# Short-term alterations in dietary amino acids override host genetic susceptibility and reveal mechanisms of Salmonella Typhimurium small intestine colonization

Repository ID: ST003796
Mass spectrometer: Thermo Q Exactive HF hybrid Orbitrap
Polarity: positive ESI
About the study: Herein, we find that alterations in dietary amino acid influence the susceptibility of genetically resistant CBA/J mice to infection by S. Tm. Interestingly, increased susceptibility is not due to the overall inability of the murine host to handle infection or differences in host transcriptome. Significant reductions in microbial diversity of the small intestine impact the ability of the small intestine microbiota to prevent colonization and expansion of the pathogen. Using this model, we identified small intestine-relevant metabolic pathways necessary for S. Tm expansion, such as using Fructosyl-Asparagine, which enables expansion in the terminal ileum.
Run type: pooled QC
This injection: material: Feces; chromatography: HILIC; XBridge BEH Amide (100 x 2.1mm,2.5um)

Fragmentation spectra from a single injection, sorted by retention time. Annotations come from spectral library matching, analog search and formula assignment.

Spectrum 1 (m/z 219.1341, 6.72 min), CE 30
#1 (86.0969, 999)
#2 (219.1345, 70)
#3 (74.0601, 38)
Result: The ion is C9H19N2O4+. Class: Carboxylic acids and derivatives. (p = 0.99)

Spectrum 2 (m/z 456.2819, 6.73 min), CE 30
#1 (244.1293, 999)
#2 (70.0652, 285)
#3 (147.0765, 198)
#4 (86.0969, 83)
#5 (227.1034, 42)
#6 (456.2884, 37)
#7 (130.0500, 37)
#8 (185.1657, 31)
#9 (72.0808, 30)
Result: Fragment formulas: 244.1293 C10H18N3O4+, 70.0652 C4H8N+. The ion is C21H38N5O6+. (p = 1.00)

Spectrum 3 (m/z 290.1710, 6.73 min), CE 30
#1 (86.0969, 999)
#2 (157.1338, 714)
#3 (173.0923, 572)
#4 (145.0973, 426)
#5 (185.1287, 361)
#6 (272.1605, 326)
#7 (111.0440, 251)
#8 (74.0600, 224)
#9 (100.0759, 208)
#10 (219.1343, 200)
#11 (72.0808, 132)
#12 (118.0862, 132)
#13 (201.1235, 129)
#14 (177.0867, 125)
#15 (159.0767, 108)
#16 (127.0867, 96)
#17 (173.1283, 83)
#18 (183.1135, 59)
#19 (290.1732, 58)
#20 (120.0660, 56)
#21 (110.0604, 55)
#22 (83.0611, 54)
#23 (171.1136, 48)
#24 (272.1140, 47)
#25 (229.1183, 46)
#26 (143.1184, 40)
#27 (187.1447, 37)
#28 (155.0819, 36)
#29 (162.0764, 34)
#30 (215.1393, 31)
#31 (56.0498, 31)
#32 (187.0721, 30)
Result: Assigned ions: 173.0923 C7H13N2O3+, 157.1338 C8H17N2O+, 86.0969 C5H12N+. C12H24N3O5+; most likely C12H23N3O5 as [M+H]+. No structure assigned. Class: Polypeptides. (p = 1.00)

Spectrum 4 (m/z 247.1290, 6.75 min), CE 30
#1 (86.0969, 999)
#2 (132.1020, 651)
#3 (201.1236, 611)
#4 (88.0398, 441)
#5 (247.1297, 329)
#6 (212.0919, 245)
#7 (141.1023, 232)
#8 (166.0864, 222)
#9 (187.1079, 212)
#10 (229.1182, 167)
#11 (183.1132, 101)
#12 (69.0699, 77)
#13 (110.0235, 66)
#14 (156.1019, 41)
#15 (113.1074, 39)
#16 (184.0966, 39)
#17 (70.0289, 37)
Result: Level 2: aspartylleucine | C10H18N2O5 | [M+H]+ | O=C(O)CC(N)C(=O)NC(CC(C)C)C(=O)O Stereochemistry is not determined. Compound class: Organic acids and derivatives / Carboxylic acids and derivatives.

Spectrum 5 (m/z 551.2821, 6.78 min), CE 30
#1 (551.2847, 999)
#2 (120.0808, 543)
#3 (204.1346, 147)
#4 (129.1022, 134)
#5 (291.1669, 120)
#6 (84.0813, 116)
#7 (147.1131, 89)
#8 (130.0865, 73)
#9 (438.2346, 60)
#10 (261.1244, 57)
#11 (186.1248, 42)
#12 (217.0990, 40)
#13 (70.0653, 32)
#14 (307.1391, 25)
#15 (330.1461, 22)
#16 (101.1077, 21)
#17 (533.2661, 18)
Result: Main product ions: 291.1669 C11H23N4O5+, 204.1346 C8H18N3O3+, 129.1022 C6H13N2O+, 120.0808 C8H10N+. C25H39N6O8+; most likely C25H38N6O8 as [M+H]+. No structure assigned. Class: Polypeptides. (p = 0.97).
Candidates for C25H38N6O8 [M+H]+, with the chance of each: 0.21 CC(=O)NC(C)C(=O)NC(Cc1ccccc1)C(=O)NC(CO)C(=O)NCC(=O)NC(CCCCN)C(=O)O (in silico) | 0.79 other

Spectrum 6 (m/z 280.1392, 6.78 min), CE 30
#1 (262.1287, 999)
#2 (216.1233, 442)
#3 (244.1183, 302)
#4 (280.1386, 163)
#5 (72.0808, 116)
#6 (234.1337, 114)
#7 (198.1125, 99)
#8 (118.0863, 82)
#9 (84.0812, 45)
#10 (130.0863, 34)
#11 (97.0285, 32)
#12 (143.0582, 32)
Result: Fragments: 262.1287 C11H20NO6+, 244.1183 C11H18NO5+, 216.1233 C10H18NO4+, 72.0808 C4H10N+. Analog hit: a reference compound | CC(C)CC(NC(C=O)C(O)C(O)C(O)CO)C(=O)O | [M+H]+ | delta -14.0157 | -CH2. That gives C11H21NO7 ([M+H]+). Likely change: one CH2 fewer (demethylated form or lower homolog). The scaffold is a hypothesis.

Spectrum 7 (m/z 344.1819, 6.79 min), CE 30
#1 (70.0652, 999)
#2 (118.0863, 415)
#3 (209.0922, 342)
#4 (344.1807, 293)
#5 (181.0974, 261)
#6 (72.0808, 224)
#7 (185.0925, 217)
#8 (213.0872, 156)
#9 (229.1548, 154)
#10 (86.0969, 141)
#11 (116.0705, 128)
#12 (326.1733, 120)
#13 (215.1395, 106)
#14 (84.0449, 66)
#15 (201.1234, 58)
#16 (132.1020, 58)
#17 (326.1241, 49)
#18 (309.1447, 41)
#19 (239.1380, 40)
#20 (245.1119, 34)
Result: Peaks explained: 209.0922 C10H13N2O3+, 181.0974 C9H13N2O2+, 118.0863 C5H12NO2+, 70.0652 C4H8N+. C15H26N3O6+; most likely C15H25N3O6 as [M+H]+. No structure assigned. (p = 0.95).
Candidates for C15H25N3O6 [M+H]+, with the chance of each: 0.25 Glu-Pro-Val, CC(C)C(NC(=O)C1CCCN1C(=O)C(N)CCC(=O)O)C(=O)O | 0.12 Glu-Val-Pro, CC(C)C(NC(=O)C(N)CCC(=O)O)C(=O)N1CCCC1C(=O)O | 0.63 other

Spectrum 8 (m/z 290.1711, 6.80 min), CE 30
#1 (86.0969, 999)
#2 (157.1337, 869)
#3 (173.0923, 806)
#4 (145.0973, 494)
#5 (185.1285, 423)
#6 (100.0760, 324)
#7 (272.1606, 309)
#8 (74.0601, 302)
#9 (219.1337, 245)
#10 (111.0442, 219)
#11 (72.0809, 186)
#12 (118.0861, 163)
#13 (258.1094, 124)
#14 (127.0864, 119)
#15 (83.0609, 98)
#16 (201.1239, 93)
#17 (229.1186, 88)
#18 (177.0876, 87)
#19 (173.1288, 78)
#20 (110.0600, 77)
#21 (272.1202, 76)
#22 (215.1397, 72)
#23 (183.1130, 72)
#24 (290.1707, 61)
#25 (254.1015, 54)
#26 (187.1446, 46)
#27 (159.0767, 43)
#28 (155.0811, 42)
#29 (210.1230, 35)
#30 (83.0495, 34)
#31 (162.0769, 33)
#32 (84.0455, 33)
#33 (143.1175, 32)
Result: C12H24N3O5+; most likely C12H23N3O5 as [M+H]+. No structure assigned. Class: Polypeptides. (p = 1.00)

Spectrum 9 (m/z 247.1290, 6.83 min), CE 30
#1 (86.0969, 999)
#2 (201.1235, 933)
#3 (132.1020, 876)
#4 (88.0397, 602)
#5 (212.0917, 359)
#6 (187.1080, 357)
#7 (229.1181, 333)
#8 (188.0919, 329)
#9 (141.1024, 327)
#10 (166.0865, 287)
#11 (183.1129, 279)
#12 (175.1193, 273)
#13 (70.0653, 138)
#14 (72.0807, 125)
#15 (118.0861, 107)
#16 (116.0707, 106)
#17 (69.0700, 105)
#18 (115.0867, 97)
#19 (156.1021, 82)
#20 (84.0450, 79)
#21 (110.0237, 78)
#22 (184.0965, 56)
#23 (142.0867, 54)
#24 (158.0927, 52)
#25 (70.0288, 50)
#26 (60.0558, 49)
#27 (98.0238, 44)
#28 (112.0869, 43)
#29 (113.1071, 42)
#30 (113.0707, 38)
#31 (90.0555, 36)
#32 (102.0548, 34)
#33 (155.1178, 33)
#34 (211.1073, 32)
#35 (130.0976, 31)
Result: C10H18N2O5, [M+H]+: aspartylleucine or an isomer (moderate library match). C(C(C)C)C(NC(=O)C(N)CC(=O)O)C(=O)O

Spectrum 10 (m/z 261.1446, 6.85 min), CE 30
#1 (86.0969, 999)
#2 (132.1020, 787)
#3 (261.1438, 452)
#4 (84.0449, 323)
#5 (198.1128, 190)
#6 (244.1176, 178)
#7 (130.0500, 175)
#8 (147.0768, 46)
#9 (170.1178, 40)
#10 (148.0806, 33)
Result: [M+H]+, C11H20N2O5, CC(C)CC(N=C(O)CCC(N)C(=O)O)C(=O)O, gamma-Glutamylleucine [level 2] No standard was run, so an isomer is possible.

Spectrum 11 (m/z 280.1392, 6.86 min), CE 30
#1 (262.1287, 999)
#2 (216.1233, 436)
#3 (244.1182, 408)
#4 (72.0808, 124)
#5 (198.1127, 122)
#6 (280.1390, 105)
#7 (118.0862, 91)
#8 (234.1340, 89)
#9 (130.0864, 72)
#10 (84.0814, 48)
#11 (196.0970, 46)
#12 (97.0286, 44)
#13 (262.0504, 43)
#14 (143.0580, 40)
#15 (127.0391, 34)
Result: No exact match. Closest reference: a known compound, CC(C)CC(NC(C=O)C(O)C(O)C(O)CO)C(=O)O ([M+H]+ 294.1547), shifted by -14.0157 (-CH2). Formula C11H21NO7, [M+H]+. Reads as one CH2 fewer (demethylated form or lower homolog). The link is tentative.

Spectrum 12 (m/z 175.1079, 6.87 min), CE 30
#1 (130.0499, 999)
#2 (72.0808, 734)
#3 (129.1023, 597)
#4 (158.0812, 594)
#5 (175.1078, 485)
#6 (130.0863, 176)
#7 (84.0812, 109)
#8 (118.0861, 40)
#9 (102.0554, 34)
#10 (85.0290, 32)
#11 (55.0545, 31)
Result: C7H15N2O3+; most likely C7H14N2O3 as [M+H]+. No structure assigned. Class: Carboxylic acids and derivatives. (p = 0.91).
Candidates for C7H14N2O3 [M+H]+, with the chance of each: 0.07 5-amino-2-(dimethylamino)-5-oxopentanoic acid, CN(C)C(CCC(N)=O)C(=O)O | 0.04 Glutamine, N-ethyl-, CCNC(CCC(N)=O)C(=O)O | 0.03 Theanine, CCNC(=O)CCC(N)C(=O)O | 0.86 other

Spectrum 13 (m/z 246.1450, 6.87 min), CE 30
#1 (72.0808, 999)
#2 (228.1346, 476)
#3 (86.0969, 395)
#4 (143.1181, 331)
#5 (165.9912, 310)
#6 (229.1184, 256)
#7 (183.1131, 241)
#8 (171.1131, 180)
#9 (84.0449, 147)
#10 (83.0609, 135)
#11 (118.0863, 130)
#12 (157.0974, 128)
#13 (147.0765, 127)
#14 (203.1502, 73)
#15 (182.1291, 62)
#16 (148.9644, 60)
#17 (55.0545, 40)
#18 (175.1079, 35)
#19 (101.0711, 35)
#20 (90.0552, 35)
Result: The ion is C10H20N3O4+. Another ion of the same compound would help confirm this. (p = 0.97)

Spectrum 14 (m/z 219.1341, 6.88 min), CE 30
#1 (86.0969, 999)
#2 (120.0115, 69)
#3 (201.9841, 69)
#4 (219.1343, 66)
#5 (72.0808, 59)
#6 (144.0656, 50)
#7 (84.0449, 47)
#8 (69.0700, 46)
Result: C9H19N2O4+; most likely C9H18N2O4 as [M+H]+. No structure assigned. Class: Carboxylic acids and derivatives. (p = 0.97).
Candidates for C9H18N2O4 [M+H]+, with the chance of each: 0.19 isoleucylserine, CCC(C)C(N)C(=O)NC(CO)C(=O)O | 0.81 other

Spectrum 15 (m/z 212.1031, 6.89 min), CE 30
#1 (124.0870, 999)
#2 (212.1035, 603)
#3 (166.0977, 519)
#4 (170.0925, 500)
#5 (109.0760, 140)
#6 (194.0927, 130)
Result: The precursor loses C2H2O (ketene) to 170.0925, CH2O2 (formic acid (or H2O + CO)) to 166.0977. C9H13N3O3, [M+H]+: N-Acetyl-3-methylhistidine or an isomer (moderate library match). CC(=O)NC(Cc1cncn1C)C(=O)O. Belongs to Organic acids and derivatives > Carboxylic acids and derivatives.

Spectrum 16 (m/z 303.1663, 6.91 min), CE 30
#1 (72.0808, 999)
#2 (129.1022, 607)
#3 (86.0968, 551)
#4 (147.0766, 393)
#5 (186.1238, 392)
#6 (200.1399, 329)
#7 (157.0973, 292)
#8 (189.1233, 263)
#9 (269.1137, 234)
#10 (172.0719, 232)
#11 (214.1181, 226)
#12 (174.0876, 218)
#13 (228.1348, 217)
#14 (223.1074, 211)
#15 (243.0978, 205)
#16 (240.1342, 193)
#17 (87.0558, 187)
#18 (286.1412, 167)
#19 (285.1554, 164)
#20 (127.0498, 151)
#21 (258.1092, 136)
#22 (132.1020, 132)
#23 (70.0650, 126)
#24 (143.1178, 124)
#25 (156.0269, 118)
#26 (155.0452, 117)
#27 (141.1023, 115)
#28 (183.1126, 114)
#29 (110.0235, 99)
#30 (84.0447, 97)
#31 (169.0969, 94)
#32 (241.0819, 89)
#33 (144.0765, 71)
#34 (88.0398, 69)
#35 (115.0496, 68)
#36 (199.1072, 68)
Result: Peaks explained: 200.1399 C9H18N3O2+, 186.1238 C8H16N3O2+, 147.0766 C5H11N2O3+, 129.1022 C6H13N2O+, 86.0968 C5H12N+, 72.0808 C4H10N+. C12H23N4O5+; most likely C12H22N4O5 as [M+H]+. No structure assigned. (p = 0.99)

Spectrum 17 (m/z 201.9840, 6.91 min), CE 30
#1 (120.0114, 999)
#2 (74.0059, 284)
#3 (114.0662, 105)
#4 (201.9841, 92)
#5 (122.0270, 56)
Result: Neutral formula C3H7NO5S2 ([M+H]+); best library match Cysteine-S-sulfate, SMILES NC(CSS(=O)(=O)O)C(=O)O.

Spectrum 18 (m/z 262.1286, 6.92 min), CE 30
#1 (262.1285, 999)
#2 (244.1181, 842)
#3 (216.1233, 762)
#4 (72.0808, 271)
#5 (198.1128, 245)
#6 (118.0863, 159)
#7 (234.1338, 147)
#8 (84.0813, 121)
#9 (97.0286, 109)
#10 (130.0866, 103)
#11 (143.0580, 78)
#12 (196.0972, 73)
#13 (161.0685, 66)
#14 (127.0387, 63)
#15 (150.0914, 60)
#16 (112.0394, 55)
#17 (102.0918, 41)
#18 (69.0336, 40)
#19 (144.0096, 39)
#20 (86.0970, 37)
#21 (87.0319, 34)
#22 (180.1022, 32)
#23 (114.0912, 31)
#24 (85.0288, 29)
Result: The ion is C11H20NO6+. Class: Carboxylic acids and derivatives. (p = 1.00)
